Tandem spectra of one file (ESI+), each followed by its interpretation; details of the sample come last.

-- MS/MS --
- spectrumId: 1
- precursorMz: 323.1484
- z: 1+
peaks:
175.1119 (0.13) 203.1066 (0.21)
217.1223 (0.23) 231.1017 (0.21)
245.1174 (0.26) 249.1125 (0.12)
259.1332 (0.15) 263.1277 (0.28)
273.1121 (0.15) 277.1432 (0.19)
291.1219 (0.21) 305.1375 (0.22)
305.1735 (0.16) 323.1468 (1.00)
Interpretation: No annotation. RT = 6.9 min

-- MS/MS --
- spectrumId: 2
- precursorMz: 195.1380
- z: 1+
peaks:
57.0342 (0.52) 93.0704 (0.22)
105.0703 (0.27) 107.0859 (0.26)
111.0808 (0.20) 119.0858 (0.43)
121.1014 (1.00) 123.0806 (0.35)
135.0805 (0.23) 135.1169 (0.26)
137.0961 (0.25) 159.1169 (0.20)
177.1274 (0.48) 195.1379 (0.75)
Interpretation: The ion is C12H19O2+. RT = 6.9 min.
Assigned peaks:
- 195.1379 = C12H19O2+ (precursor)
- 177.1274 = C12H17O+ (H2O lost)
- 159.1169 = C12H15+ (2 H2O lost)
- 137.0961 = C9H13O+ (C3H6O lost)
- 135.1169 = C10H15+ (C2H4O2 lost)
- 135.0805 = C9H11O+ (C3H8O lost)
- 123.0806 = C8H11O+ (C4H8O lost)
- 121.1014 = C9H13+ (C3H6O2 lost)
- 119.0858 = C9H11+ (C3H8O2 lost)
- 111.0808 = C7H11O+ (C5H8O lost)
- 107.0859 = C8H11+ (C4H8O2 lost)
- 105.0703 = C8H9+ (C4H10O2 lost)
- 93.0704 = C7H9+
- 57.0342 = C3H5O+

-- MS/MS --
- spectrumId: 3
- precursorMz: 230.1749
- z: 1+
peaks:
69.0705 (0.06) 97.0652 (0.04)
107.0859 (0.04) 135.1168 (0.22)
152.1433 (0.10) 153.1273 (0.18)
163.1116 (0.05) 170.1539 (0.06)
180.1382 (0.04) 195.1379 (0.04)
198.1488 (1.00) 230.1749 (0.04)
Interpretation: Ion C12H24NO3+, likely [M+H]+ of C12H23NO3; structure open. Class: Fatty Acyls. RT = 7.0 min.
Assigned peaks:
- 230.1749 = C12H24NO3+ (precursor)
- 198.1488 = C11H20NO2+ (CH4O lost)
- 180.1382 = C11H18NO+ (CH6O2 lost)
- 170.1539 = C10H20NO+ (C2H4O2 lost)
- 163.1116 = C11H15O+ (CH9NO2 lost)
- 153.1273 = C10H17O+ (C2H7NO2 lost)
- 152.1433 = C10H18N+ (C2H6O3 lost)
- 135.1168 = C10H15+ (C2H9NO3 lost)
- 97.0652 = C6H9O+
- 69.0705 = C5H9+

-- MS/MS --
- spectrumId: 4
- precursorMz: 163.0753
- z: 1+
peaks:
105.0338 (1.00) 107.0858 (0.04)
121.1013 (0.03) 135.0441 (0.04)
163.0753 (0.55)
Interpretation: The ion is C10H11O2+. RT = 7.0 min.
Assigned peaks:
- 163.0753 = C10H11O2+ (precursor)
- 105.0338 = C7H5O+ (C3H6O lost)

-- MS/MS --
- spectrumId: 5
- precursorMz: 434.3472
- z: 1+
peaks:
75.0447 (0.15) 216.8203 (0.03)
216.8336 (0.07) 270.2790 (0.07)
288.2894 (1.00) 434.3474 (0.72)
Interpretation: The ion is C23H48NO6+. RT = 7.1 min.
Assigned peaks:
- 434.3474 = C23H48NO6+ (precursor)
- 288.2894 = C17H38NO2+
- 270.2790 = C17H36NO+
- 75.0447 = C3H7O2+

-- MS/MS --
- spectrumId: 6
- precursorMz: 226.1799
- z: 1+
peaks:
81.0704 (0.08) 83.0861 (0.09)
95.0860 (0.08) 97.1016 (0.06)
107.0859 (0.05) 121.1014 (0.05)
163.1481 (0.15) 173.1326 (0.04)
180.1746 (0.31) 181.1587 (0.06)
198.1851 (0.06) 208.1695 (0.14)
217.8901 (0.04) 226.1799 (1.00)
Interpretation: The ion is C13H24NO2+. RT = 7.1 min.
Assigned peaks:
- 226.1799 = C13H24NO2+ (precursor)
- 208.1695 = C13H22NO+ (H2O lost)
- 198.1851 = C12H24NO+ (CO lost)
- 181.1587 = C12H21O+ (CH3NO lost)
- 180.1746 = C12H22N+ (CH2O2 lost)
- 173.1326 = C13H17+ (2 H2O + NH3 lost)
- 163.1481 = C12H19+ (CH5NO2 lost)
- 121.1014 = C9H13+
- 107.0859 = C8H11+
- 97.1016 = C7H13+
- 95.0860 = C7H11+
- 83.0861 = C6H11+
- 81.0704 = C6H9+

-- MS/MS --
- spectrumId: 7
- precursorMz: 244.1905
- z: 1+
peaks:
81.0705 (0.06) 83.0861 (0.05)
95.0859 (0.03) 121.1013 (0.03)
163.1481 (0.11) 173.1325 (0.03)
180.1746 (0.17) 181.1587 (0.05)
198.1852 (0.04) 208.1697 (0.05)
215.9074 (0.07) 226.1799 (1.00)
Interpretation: Ion C13H26NO3+, likely [M+H]+ of C13H25NO3; structure open. RT = 7.1 min.
Possible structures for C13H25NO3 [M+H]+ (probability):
- 13-amino-13-oxotridecanoic acid, NC(=O)CCCCCCCCCCCC(=O)O (in silico) (21%)
- something else (79%)
Assigned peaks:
- 226.1799 = C13H24NO2+ (H2O lost)
- 208.1697 = C13H22NO+ (2 H2O lost)
- 198.1852 = C12H24NO+ (CH2O2 lost)
- 181.1587 = C12H21O+ (CH5NO2 lost)
- 180.1746 = C12H22N+ (CH2O2 + H2O lost)
- 163.1481 = C12H19+ (CH7NO3 lost)
- 83.0861 = C6H11+
- 81.0705 = C6H9+

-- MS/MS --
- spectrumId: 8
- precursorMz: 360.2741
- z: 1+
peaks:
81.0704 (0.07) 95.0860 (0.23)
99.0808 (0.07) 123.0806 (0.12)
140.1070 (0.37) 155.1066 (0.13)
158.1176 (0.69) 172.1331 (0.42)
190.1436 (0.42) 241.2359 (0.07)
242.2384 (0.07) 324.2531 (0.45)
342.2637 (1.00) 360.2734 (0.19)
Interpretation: Ion C19H38NO5+, likely [M+H]+ of C19H37NO5; structure open. RT = 7.1 min.
Assigned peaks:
- 360.2734 = C19H38NO5+ (precursor)
- 342.2637 = C19H36NO4+ (H2O lost)
- 324.2531 = C19H34NO3+ (2 H2O lost)
- 190.1436 = C9H20NO3+
- 172.1331 = C9H18NO2+
- 158.1176 = C8H16NO2+
- 155.1066 = C9H15O2+
- 140.1070 = C8H14NO+
- 123.0806 = C8H11O+
- 99.0808 = C6H11O+
- 95.0860 = C7H11+
- 81.0704 = C6H9+

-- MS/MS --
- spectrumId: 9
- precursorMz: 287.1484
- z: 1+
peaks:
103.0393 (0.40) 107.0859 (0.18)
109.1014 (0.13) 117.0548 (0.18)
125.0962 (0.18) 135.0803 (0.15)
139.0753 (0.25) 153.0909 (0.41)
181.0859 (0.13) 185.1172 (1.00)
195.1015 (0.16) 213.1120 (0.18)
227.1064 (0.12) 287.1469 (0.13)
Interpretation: The ion is C14H23O6+. RT = 7.1 min.
Assigned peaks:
- 287.1469 = C14H23O6+ (precursor)
- 213.1120 = C11H17O4+ (C3H6O2 lost)
- 195.1015 = C11H15O3+ (C3H8O3 lost)
- 185.1172 = C10H17O3+
- 181.0859 = C10H13O3+
- 153.0909 = C9H13O2+
- 139.0753 = C8H11O2+
- 135.0803 = C9H11O+
- 125.0962 = C8H13O+
- 117.0548 = C5H9O3+
- 109.1014 = C8H13+
- 107.0859 = C8H11+
- 103.0393 = C4H7O3+

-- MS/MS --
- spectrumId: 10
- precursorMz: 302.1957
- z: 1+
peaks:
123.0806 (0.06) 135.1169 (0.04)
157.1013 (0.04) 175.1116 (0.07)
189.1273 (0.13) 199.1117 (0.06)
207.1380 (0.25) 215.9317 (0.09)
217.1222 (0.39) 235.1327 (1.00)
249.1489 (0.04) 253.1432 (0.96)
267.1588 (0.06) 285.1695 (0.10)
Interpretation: The ion is C15H28NO5+. RT = 7.1 min.
Assigned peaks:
- 285.1695 = C15H25O5+ (NH3 lost)
- 267.1588 = C15H23O4+ (H2O + NH3 lost)
- 253.1432 = C14H21O4+ (CH7NO lost)
- 249.1489 = C15H21O3+ (2 H2O + NH3 lost)
- 235.1327 = C14H19O3+ (CH9NO2 lost)
- 217.1222 = C14H17O2+ (CH11NO3 lost)
- 207.1380 = C13H19O2+ (C2H9NO3 lost)
- 199.1117 = C14H15O+
- 189.1273 = C13H17O+
- 175.1116 = C12H15O+
- 135.1169 = C10H15+
- 123.0806 = C8H11O+

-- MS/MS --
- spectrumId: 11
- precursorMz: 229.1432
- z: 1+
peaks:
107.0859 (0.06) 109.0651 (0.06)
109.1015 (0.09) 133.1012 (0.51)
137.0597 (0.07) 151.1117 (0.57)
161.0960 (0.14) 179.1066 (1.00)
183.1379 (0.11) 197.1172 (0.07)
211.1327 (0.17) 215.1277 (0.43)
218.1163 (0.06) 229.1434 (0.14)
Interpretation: Ion C12H21O4+, likely [M+H]+ of C12H20O4; structure open. RT = 7.1 min.
Assigned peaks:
- 229.1434 = C12H21O4+ (precursor)
- 215.1277 = C11H19O4+ (CH2 lost)
- 211.1327 = C12H19O3+ (H2O lost)
- 197.1172 = C11H17O3+ (CH4O lost)
- 183.1379 = C11H19O2+ (CH2O2 lost)
- 179.1066 = C11H15O2+ (CH6O2 lost)
- 161.0960 = C11H13O+ (CH8O3 lost)
- 151.1117 = C10H15O+ (C2H6O3 lost)
- 133.1012 = C10H13+ (C2H8O4 lost)
- 109.1015 = C8H13+
- 109.0651 = C7H9O+
- 107.0859 = C8H11+

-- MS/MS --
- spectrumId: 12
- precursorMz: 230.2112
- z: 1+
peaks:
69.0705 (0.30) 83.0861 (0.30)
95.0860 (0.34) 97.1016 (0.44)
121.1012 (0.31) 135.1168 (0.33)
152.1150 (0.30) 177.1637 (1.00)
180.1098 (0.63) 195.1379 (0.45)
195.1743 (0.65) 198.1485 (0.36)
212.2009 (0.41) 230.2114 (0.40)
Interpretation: The ion is C13H28NO2+. RT = 7.1 min.
Assigned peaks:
- 230.2114 = C13H28NO2+ (precursor)
- 212.2009 = C13H26NO+ (H2O lost)
- 195.1743 = C13H23O+ (H2O + NH3 lost)
- 177.1637 = C13H21+ (2 H2O + NH3 lost)
- 135.1168 = C10H15+ (C3H13NO2 lost)
- 121.1012 = C9H13+
- 97.1016 = C7H13+
- 95.0860 = C7H11+
- 83.0861 = C6H11+
- 69.0705 = C5H9+

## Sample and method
Organism listed for the study: Synechococcus and Environmental
Acquired on: Q-Exactive HF
Preparation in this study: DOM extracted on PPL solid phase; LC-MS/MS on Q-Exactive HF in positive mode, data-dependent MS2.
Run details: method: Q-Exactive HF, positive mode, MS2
Title: InterLab DOM Comparison Lab 8 - Raw and mzML files
Accession: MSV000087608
